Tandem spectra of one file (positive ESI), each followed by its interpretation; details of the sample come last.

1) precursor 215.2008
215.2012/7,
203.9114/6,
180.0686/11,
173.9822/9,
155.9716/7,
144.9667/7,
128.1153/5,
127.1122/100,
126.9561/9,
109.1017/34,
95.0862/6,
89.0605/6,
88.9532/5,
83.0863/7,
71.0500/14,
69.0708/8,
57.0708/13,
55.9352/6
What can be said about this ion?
Ion C13H27O2+, likely [M+H]+ of C13H26O2; structure open. tR 121 s.
Peaks: 57.0708 = C4H9+; 69.0708 = C5H9+; 71.0500 = C4H7O+; 83.0863 = C6H11+; 95.0862 = C7H11+; 109.1017 = C8H13+; 127.1122 = C8H15O+; 215.2012 = C13H27O2+ (precursor)

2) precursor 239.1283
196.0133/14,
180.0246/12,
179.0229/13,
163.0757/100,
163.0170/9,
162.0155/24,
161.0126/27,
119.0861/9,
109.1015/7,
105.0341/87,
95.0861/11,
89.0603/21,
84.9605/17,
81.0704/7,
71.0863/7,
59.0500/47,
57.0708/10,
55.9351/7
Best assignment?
Ion formula C13H19O4+; adduct and structure open. Class: Benzene and substituted derivatives. tR 112 s.
Peaks: 57.0708 = C4H9+; 59.0500 = C3H7O+; 71.0863 = C5H11+; 81.0704 = C6H9+; 89.0603 = C4H9O2+; 95.0861 = C7H11+; 105.0341 = C7H5O+; 109.1015 = C8H13+; 119.0861 = C9H11+; 163.0757 = C10H11O2+
Possible structures for C13H18O4 [M+H]+ (probability): 0.11 1-(2-hydroxypropoxy)propan-2-yl benzoate, CC(O)COCC(C)OC(=O)c1ccccc1; 0.03 1-(1-hydroxypropan-2-yloxy)propan-2-yl benzoate, CC(CO)OCC(C)OC(=O)c1ccccc1; 0.86 other

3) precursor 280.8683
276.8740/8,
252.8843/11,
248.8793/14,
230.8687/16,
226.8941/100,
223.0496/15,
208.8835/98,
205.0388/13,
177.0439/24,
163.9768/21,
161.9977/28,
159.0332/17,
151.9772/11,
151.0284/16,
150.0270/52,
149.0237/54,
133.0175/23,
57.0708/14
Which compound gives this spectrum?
No confident match or formula. tR 108 s.

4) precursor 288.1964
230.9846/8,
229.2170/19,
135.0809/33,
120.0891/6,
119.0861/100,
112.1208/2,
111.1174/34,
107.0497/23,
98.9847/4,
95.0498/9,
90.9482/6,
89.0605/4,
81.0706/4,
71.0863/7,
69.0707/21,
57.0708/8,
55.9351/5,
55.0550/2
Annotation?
Ion C18H26NO2+, likely [M+NH4]+ of C18H22O2; structure open. tR 120 s.
Peaks: 57.0708 = C4H9+; 69.0707 = C5H9+; 71.0863 = C5H11+; 95.0498 = C6H7O+; 107.0497 = C7H7O+; 111.1174 = C8H15+; 119.0861 = C9H11+; 135.0809 = C9H11O+

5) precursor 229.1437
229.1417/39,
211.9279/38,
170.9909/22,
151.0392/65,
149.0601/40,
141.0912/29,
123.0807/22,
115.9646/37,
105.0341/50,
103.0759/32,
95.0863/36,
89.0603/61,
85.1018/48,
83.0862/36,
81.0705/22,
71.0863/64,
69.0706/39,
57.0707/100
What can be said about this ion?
Ion C12H21O4+, likely [M+H]+ of C12H20O4; structure open. tR 92 s.
Peaks: 57.0707 = C4H9+; 69.0706 = C5H9+; 71.0863 = C5H11+; 81.0705 = C6H9+; 83.0862 = C6H11+; 85.1018 = C6H13+; 89.0603 = C4H9O2+; 95.0863 = C7H11+; 103.0759 = C5H11O2+; 105.0341 = C7H5O+; 123.0807 = C8H11O+; 141.0912 = C8H13O2+; 149.0601 = C9H9O2+

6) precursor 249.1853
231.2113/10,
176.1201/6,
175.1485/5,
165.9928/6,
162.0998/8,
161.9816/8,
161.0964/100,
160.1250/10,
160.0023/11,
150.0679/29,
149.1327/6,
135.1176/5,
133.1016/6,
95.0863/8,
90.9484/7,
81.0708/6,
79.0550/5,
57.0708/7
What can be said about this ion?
Ion formula C16H25O2+; adduct and structure open. Possibly formed in the source. tR 104 s.
Peaks: 57.0708 = C4H9+; 79.0550 = C6H7+; 81.0708 = C6H9+; 95.0863 = C7H11+; 133.1016 = C10H13+; 135.1176 = C10H15+; 149.1327 = C11H17+; 150.0679 = C9H10O2+•; 161.0964 = C11H13O+; 175.1485 = C13H19+

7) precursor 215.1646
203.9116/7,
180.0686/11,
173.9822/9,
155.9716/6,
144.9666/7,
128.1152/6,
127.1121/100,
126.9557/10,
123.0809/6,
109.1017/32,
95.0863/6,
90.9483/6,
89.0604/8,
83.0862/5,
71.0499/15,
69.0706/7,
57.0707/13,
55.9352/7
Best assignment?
Ion C12H23O3+, likely [M+H]+ of C12H22O3; structure open. tR 105 s.
Peaks: 57.0707 = C4H9+; 69.0706 = C5H9+; 71.0499 = C4H7O+; 83.0862 = C6H11+; 95.0863 = C7H11+; 109.1017 = C8H13+; 127.1121 = C8H15O+

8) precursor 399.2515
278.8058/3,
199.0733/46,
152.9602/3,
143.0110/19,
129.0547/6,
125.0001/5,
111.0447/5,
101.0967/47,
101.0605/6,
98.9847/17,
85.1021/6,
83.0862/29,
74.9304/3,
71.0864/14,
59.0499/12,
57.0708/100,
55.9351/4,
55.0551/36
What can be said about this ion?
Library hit: Tri(butoxyethyl)phosphate; C18H39O7P; [M+H]+; CCCCOCCOP(=O)(OCCOCCCC)OCCOCCCC. (Organic phosphoric acids and derivatives). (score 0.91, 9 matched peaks). tR 106 s.
Peaks: 55.0551 = C4H7+; 57.0708 = C4H9+ from *CCCC; 59.0499 = C3H7O+; 83.0862 = C6H11+; 98.9847 = H4O4P+; 101.0967 = C6H13O+ from *CCOCCCC; 125.0001 = C2H6O4P+; 143.0110 = C2H8O5P+; 199.0733 = C6H16O5P+

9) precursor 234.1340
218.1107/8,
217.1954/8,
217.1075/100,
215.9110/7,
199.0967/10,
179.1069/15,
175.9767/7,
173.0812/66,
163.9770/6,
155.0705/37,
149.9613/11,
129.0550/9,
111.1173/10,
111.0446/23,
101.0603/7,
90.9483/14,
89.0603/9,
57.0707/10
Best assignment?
Ion formula C10H20NO5+; adduct and structure open. tR 70 s.
Peaks: 57.0707 = C4H9+; 89.0603 = C4H9O2+; 101.0603 = C5H9O2+; 111.0446 = C6H7O2+; 111.1173 = C8H15+; 129.0550 = C6H9O3+; 155.0705 = C8H11O3+; 173.0812 = C8H13O4+; 199.0967 = C10H15O4+; 217.1075 = C10H17O5+

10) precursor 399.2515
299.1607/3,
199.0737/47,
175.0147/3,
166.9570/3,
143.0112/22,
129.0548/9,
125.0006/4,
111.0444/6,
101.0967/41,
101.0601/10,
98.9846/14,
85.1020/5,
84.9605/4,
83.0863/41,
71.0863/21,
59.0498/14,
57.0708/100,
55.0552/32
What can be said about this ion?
Putatively Tri(butoxyethyl)phosphate (C18H39O7P, [M+H]+): CCCCOCCOP(=O)(OCCOCCCC)OCCOCCCC. (Organic phosphoric acids and derivatives). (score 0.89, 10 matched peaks). tR 71 s.
Peaks: 55.0552 = C4H7+; 57.0708 = C4H9+; 59.0498 = C3H7O+; 83.0863 = C6H11+; 98.9846 = H4O4P+; 101.0967 = C6H13O+; 125.0006 = C2H6O4P+; 143.0112 = C2H8O5P+; 199.0737 = C6H16O5P+

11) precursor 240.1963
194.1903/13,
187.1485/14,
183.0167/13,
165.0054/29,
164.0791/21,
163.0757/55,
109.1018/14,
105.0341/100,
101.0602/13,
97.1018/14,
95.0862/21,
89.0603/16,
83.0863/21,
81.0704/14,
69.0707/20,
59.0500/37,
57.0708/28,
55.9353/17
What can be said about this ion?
Ion C14H26NO2+, likely [M+NH4]+ of C14H22O2; structure open. tR 128 s.
Peaks: 57.0708 = C4H9+; 59.0500 = C3H7O+; 69.0707 = C5H9+; 81.0704 = C6H9+; 83.0863 = C6H11+; 95.0862 = C7H11+; 97.1018 = C7H13+; 101.0602 = C5H9O2+; 105.0341 = C7H5O+; 109.1018 = C8H13+; 187.1485 = C14H19+

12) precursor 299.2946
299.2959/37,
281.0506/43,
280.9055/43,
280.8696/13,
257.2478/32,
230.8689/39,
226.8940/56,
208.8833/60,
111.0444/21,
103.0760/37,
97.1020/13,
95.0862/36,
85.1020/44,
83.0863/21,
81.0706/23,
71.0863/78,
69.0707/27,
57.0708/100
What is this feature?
Ion C19H39O2+, likely [M+H]+ of C19H38O2; structure open. tR 120 s.
Peaks: 57.0708 = C4H9+; 69.0707 = C5H9+; 71.0863 = C5H11+; 81.0706 = C6H9+; 83.0863 = C6H11+; 85.1020 = C6H13+; 95.0862 = C7H11+; 97.1020 = C7H13+; 103.0760 = C5H11O2+; 257.2478 = C16H33O2+; 299.2959 = C19H39O2+ (precursor)

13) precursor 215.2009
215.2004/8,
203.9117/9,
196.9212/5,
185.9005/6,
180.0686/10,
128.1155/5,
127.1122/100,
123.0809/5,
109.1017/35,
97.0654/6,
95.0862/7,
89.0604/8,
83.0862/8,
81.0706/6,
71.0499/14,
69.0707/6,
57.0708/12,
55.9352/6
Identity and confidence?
Ion C13H27O2+, likely [M+H]+ of C13H26O2; structure open. tR 83 s.
Peaks: 57.0708 = C4H9+; 69.0707 = C5H9+; 71.0499 = C4H7O+; 81.0706 = C6H9+; 83.0862 = C6H11+; 95.0862 = C7H11+; 97.0654 = C6H9O+; 109.1017 = C8H13+; 127.1122 = C8H15O+; 215.2004 = C13H27O2+ (precursor)

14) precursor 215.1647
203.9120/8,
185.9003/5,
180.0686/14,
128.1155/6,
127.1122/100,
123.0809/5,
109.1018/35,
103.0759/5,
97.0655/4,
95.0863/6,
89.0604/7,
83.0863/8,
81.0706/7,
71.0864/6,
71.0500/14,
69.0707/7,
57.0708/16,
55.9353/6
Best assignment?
Ion C12H23O3+, likely [M+H]+ of C12H22O3; structure open. tR 71 s.
Peaks: 57.0708 = C4H9+; 69.0707 = C5H9+; 71.0500 = C4H7O+; 71.0864 = C5H11+; 81.0706 = C6H9+; 83.0863 = C6H11+; 95.0863 = C7H11+; 97.0655 = C6H9O+; 103.0759 = C5H11O2+; 109.1018 = C8H13+; 127.1122 = C8H15O+

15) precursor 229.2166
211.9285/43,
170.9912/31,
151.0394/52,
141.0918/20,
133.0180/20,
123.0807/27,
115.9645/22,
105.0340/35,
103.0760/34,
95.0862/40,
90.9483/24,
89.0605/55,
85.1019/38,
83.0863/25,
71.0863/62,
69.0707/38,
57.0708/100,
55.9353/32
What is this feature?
Ion C14H29O2+, likely [M+H]+ of C14H28O2; structure open. tR 105 s.
Peaks: 57.0708 = C4H9+; 69.0707 = C5H9+; 71.0863 = C5H11+; 83.0863 = C6H11+; 85.1019 = C6H13+; 95.0862 = C7H11+; 103.0760 = C5H11O2+

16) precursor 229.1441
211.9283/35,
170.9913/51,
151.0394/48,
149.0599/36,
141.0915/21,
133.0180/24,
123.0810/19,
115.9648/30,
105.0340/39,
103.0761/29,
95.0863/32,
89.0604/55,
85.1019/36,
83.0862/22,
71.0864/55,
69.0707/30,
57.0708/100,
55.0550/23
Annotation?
Ion C12H21O4+, likely [M+H]+ of C12H20O4; structure open. tR 123 s.
Peaks: 55.0550 = C4H7+; 57.0708 = C4H9+; 69.0707 = C5H9+; 71.0864 = C5H11+; 83.0862 = C6H11+; 85.1019 = C6H13+; 89.0604 = C4H9O2+; 95.0863 = C7H11+; 103.0761 = C5H11O2+; 105.0340 = C7H5O+; 123.0810 = C8H11O+; 141.0915 = C8H13O2+; 149.0599 = C9H9O2+

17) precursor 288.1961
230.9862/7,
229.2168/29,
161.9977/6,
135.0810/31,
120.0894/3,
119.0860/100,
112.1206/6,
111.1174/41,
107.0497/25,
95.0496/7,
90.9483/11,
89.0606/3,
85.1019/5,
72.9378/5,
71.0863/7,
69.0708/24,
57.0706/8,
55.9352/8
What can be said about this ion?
Ion C18H26NO2+, likely [M+NH4]+ of C18H22O2; structure open. tR 87 s.
Peaks: 57.0706 = C4H9+; 69.0708 = C5H9+; 71.0863 = C5H11+; 85.1019 = C6H13+; 95.0496 = C6H7O+; 107.0497 = C7H7O+; 111.1174 = C8H15+; 119.0860 = C9H11+; 135.0810 = C9H11O+

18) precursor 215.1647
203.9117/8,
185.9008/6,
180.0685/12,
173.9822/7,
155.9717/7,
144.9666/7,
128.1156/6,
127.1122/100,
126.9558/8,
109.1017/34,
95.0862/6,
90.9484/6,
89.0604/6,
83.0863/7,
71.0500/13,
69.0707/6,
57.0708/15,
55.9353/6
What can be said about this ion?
Ion C12H23O3+, likely [M+H]+ of C12H22O3; structure open. tR 136 s.
Peaks: 57.0708 = C4H9+; 69.0707 = C5H9+; 71.0500 = C4H7O+; 83.0863 = C6H11+; 95.0862 = C7H11+; 109.1017 = C8H13+; 127.1122 = C8H15O+

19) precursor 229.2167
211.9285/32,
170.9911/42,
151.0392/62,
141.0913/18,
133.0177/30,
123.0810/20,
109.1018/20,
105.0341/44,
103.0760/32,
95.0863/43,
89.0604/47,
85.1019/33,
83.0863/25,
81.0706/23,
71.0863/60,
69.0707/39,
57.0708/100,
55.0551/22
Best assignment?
Ion C14H29O2+, likely [M+H]+ of C14H28O2; structure open. tR 70 s.
Peaks: 55.0551 = C4H7+; 57.0708 = C4H9+; 69.0707 = C5H9+; 71.0863 = C5H11+; 81.0706 = C6H9+; 83.0863 = C6H11+; 85.1019 = C6H13+; 95.0863 = C7H11+; 103.0760 = C5H11O2+; 109.1018 = C8H13+

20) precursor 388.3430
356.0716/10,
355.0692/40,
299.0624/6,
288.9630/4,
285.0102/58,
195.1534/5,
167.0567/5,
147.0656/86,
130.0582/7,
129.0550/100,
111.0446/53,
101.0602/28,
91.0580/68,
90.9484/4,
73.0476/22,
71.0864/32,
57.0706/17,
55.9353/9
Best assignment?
Ion C22H46NO4+, likely [M+NH4]+ of C22H42O4; structure open. Class: Fatty Acyls. tR 84 s.
Peaks: 57.0706 = C4H9+; 71.0864 = C5H11+; 101.0602 = C5H9O2+; 111.0446 = C6H7O2+; 129.0550 = C6H9O3+; 147.0656 = C6H11O4+
Possible structures for C22H42O4 [M+NH4]+ (probability): 0.18 Di(2-ethylhexyl) adipate, CCCCC(CC)COC(=O)CCCCC(=O)OCC(CC)CCCC; 0.08 6-hexadecan-7-yloxy-6-oxohexanoic acid, CCCCCCCCCC(CCCCCC)OC(=O)CCCCC(=O)O; 0.07 dioctan-2-yl hexanedioate, CCCCCCC(C)OC(=O)CCCCC(=O)OC(C)CCCCCC; 0.04 Dioctyl adipate, CCCCCCCCOC(=O)CCCCC(=O)OCCCCCCCC; 0.63 other

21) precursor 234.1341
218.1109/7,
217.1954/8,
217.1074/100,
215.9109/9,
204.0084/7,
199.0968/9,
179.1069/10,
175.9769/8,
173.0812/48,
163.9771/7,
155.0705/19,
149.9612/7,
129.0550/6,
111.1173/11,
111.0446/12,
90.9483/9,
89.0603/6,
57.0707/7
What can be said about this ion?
Ion formula C10H20NO5+; adduct and structure open. tR 102 s.
Peaks: 57.0707 = C4H9+; 89.0603 = C4H9O2+; 111.0446 = C6H7O2+; 111.1173 = C8H15+; 129.0550 = C6H9O3+; 155.0705 = C8H11O3+; 173.0812 = C8H13O4+; 199.0968 = C10H15O4+; 217.1074 = C10H17O5+

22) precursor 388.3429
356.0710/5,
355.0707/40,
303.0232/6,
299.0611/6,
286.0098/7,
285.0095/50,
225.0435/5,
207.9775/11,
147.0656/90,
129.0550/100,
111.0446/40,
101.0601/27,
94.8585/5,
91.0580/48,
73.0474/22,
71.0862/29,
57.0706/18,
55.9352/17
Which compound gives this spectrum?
Ion C22H46NO4+, likely [M+NH4]+ of C22H42O4; structure open. Class: Fatty Acyls. tR 118 s.
Peaks: 57.0706 = C4H9+; 71.0862 = C5H11+; 101.0601 = C5H9O2+; 111.0446 = C6H7O2+; 129.0550 = C6H9O3+; 147.0656 = C6H11O4+
Possible structures for C22H42O4 [M+NH4]+ (probability): 0.18 Di(2-ethylhexyl) adipate, CCCCC(CC)COC(=O)CCCCC(=O)OCC(CC)CCCC; 0.08 6-hexadecan-7-yloxy-6-oxohexanoic acid, CCCCCCCCCC(CCCCCC)OC(=O)CCCCC(=O)O; 0.07 dioctan-2-yl hexanedioate, CCCCCCC(C)OC(=O)CCCCC(=O)OC(C)CCCCCC; 0.04 Dioctyl adipate, CCCCCCCCOC(=O)CCCCC(=O)OCCCCCCCC; 0.63 other

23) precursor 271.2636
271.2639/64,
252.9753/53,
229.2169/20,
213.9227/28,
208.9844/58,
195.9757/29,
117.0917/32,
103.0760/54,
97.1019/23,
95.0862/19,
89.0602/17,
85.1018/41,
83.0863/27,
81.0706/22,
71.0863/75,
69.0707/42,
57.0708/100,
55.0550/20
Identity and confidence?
Ion C17H35O2+, likely [M+H]+ of C17H34O2; structure open. Class: Fatty Acyls. tR 101 s.
Peaks: 55.0550 = C4H7+; 57.0708 = C4H9+; 69.0707 = C5H9+; 71.0863 = C5H11+; 81.0706 = C6H9+; 83.0863 = C6H11+; 85.1018 = C6H13+; 95.0862 = C7H11+; 97.1019 = C7H13+; 103.0760 = C5H11O2+; 117.0917 = C6H13O2+; 229.2169 = C14H29O2+; 271.2639 = C17H35O2+ (precursor)
Possible structures for C17H34O2 [M+H]+ (probability): 0.36 Methyl hexadecanoate, CCCCCCCCCCCCCCCC(=O)OC; 0.64 other

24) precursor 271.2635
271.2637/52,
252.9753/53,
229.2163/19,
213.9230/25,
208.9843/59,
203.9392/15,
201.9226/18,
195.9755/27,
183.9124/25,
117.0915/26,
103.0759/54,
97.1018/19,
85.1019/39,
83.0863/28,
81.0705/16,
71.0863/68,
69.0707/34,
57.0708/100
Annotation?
Ion C17H35O2+, likely [M+H]+ of C17H34O2; structure open. Class: Fatty Acyls. tR 133 s.
Peaks: 57.0708 = C4H9+; 69.0707 = C5H9+; 71.0863 = C5H11+; 81.0705 = C6H9+; 83.0863 = C6H11+; 85.1019 = C6H13+; 97.1018 = C7H13+; 103.0759 = C5H11O2+; 117.0915 = C6H13O2+; 271.2637 = C17H35O2+ (precursor)
Possible structures for C17H34O2 [M+H]+ (probability): 0.36 Methyl hexadecanoate, CCCCCCCCCCCCCCCC(=O)OC; 0.64 other

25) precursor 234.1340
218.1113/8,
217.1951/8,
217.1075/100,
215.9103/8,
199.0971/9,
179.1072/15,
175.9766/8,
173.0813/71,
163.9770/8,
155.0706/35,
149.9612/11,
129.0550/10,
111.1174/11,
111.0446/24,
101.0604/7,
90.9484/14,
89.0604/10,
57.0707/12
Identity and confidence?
Ion formula C10H20NO5+; adduct and structure open. tR 132 s.
Peaks: 57.0707 = C4H9+; 89.0604 = C4H9O2+; 101.0604 = C5H9O2+; 111.0446 = C6H7O2+; 111.1174 = C8H15+; 129.0550 = C6H9O3+; 155.0706 = C8H11O3+; 173.0813 = C8H13O4+; 199.0971 = C10H15O4+; 217.1075 = C10H17O5+

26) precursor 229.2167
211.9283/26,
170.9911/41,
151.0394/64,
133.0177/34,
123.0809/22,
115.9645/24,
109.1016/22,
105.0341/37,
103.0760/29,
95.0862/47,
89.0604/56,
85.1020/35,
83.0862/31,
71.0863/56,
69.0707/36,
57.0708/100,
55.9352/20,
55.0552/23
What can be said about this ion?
Ion C14H29O2+, likely [M+H]+ of C14H28O2; structure open. tR 136 s.
Peaks: 55.0552 = C4H7+; 57.0708 = C4H9+; 69.0707 = C5H9+; 71.0863 = C5H11+; 83.0862 = C6H11+; 85.1020 = C6H13+; 95.0862 = C7H11+; 103.0760 = C5H11O2+; 109.1016 = C8H13+

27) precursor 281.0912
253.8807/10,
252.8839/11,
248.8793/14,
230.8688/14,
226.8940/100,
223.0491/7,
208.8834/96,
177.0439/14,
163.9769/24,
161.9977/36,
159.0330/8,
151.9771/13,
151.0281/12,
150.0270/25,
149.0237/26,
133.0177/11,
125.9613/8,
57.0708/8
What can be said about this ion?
Unassigned. tR 75 s.

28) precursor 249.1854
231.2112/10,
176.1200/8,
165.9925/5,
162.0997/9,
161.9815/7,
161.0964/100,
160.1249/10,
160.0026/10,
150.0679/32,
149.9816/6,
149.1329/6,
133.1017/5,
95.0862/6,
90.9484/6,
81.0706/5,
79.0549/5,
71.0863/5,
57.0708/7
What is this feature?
Ion C16H25O2+, likely [M+H]+ of C16H24O2; structure open. tR 71 s.
Peaks: 57.0708 = C4H9+; 71.0863 = C5H11+; 79.0549 = C6H7+; 81.0706 = C6H9+; 95.0862 = C7H11+; 133.1017 = C10H13+; 149.1329 = C11H17+; 150.0679 = C9H10O2+•; 160.1249 = C12H16+•; 161.0964 = C11H13O+

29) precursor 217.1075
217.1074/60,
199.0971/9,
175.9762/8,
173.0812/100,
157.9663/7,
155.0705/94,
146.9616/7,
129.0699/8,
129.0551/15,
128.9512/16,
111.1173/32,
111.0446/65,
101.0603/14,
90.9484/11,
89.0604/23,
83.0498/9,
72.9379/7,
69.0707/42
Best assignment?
Ion formula probably C10H17O5+. tR 63 s.
Peaks: 69.0707 = C5H9+; 83.0498 = C5H7O+; 89.0604 = C4H9O2+; 101.0603 = C5H9O2+; 111.0446 = C6H7O2+; 111.1173 = C8H15+; 129.0551 = C6H9O3+; 155.0705 = C8H11O3+; 173.0812 = C8H13O4+; 199.0971 = C10H15O4+; 217.1074 = C10H17O5+ (precursor)

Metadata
Source given for the study: environmental samples
Run details: material: fracking fluid; method: amino acid targeted analysis
Dataset: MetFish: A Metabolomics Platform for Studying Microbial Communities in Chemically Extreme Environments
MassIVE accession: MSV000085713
